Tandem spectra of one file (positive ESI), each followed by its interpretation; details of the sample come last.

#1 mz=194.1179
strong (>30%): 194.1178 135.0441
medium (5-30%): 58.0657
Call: C11H16NO2+; most likely C11H15NO2 as [M+H]+. No structure assigned. Confidence 0.95. Observed at 2 s.
Peak assignments: 194.1178 = C11H16NO2+ (precursor) | 135.0441 = C8H7O2+ | 58.0657 = C3H8N+
Ranked candidates for C11H15NO2 [M+H]+: 1,3-Benzodioxolylbutanamine, CCC(N)Cc1ccc2c(c1)OCO2 (14%) | 3-[[ethyl(methyl)amino]methyl]benzoic acid, CCN(C)Cc1cccc(C(=O)O)c1 (5%) | CNC(C)Cc1cccc(C(=O)O)c1 (in silico) (3%) | not listed (78%)

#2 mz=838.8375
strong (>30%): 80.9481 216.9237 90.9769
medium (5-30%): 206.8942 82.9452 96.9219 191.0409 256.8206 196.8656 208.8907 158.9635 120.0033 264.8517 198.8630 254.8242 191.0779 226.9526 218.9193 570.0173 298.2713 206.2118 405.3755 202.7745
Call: Not annotated. Observed at 16 s.

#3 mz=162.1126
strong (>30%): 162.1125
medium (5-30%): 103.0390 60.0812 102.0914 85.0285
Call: Composition C7H16NO3+; not identified further. Confidence 1.00. Observed at 16 s.
Peak assignments: 162.1125 = C7H16NO3+ (precursor) | 103.0390 = C4H7O3+ | 102.0914 = C5H12NO+ | 85.0285 = C4H5O2+ | 60.0812 = C3H10N+

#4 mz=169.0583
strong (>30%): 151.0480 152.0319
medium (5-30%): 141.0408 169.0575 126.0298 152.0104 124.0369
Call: Best structure, with high confidence: Glutamine, NC(=O)CCC(N)C(=O)O (C5H10N2O3, [M+Na]+). Confidence 0.92. Observed at 18 s.
Peak assignments: 169.0575 = C5H10N2NaO3+ (precursor) | 152.0319 = C5H7NNaO3+ | 151.0480 = C5H8N2NaO2+ | 124.0369 = C4H7NNaO2+
Ranked candidates for C5H10N2O3 [M+Na]+: Glutamine, NC(=O)CCC(N)C(=O)O (92%) | not listed (8%)

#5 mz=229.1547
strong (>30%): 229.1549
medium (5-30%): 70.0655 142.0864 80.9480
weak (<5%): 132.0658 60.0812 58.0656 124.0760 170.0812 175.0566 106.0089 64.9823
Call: Composition C11H21N2O3+; not identified further. Likely class: Carboxylic acids and derivatives. Confidence 0.99. Observed at 19 s.
Peak assignments: 229.1549 = C11H21N2O3+ (precursor) | 170.0812 = C8H12NO3+ | 142.0864 = C7H12NO2+ | 132.0658 = C5H10NO3+ | 124.0760 = C7H10NO+ | 70.0655 = C4H8N+ | 60.0812 = C3H10N+ | 58.0656 = C3H8N+
Ranked candidates for C11H20N2O3 [M]+: Tmap, CC(C(=O)N1CCCC1C(=O)[O-])[N+](C)(C)C (30%) | not listed (70%)

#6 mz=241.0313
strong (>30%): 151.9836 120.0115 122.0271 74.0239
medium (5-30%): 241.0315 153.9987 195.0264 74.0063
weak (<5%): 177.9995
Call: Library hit: Cystine; C6H12N2O4S2; [M+H]+; NC(CSSCC(N)C(=O)O)C(=O)O. A positional isomer or stereoisomer could give the same spectrum. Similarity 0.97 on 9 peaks. Observed at 21 s.
Peak assignments: 241.0315 = C6H13N2O4S2+ (precursor) | 195.0264 = C5H11N2O2S2+ | 177.9995 = C5H8NO2S2+ | 153.9987 = C3H8NO2S2+ | 151.9836 = C3H6NO2S2+ | 122.0271 = C3H8NO2S+ | 120.0115 = C3H6NO2S+ | 74.0239 = C2H4NO2+ | 74.0063 = C2H4NS+

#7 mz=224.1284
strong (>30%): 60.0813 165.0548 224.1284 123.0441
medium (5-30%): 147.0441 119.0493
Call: Composition C12H18NO3+; not identified further. Confidence 1.00. Observed at 24 s.
Peak assignments: 224.1284 = C12H18NO3+ (precursor) | 165.0548 = C9H9O3+ | 147.0441 = C9H7O2+ | 123.0441 = C7H7O2+ | 119.0493 = C8H7O+ | 60.0813 = C3H10N+

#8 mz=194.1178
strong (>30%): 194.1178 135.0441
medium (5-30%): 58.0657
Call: C11H16NO2+; most likely C11H15NO2 as [M+H]+. No structure assigned. Confidence 0.95. Observed at 25 s.
Peak assignments: 194.1178 = C11H16NO2+ (precursor) | 135.0441 = C8H7O2+ | 58.0657 = C3H8N+
Ranked candidates for C11H15NO2 [M+H]+: 1,3-Benzodioxolylbutanamine, CCC(N)Cc1ccc2c(c1)OCO2 (13%) | 3-[[ethyl(methyl)amino]methyl]benzoic acid, CCN(C)Cc1cccc(C(=O)O)c1 (4%) | CNC(C)Cc1cccc(C(=O)O)c1 (in silico) (3%) | not listed (80%)

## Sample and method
Organism: Homo sapiens
Acquired on: Q Exactive
Study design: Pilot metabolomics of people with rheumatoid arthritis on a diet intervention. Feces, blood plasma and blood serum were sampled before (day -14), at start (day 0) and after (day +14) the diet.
This injection: clinical group: rheumatoid arthritis; treatment: Rox diet; time: day 0 of diet; material: blood serum
Project: Pilot Data - Human Rheumatoid arthritis
Tags: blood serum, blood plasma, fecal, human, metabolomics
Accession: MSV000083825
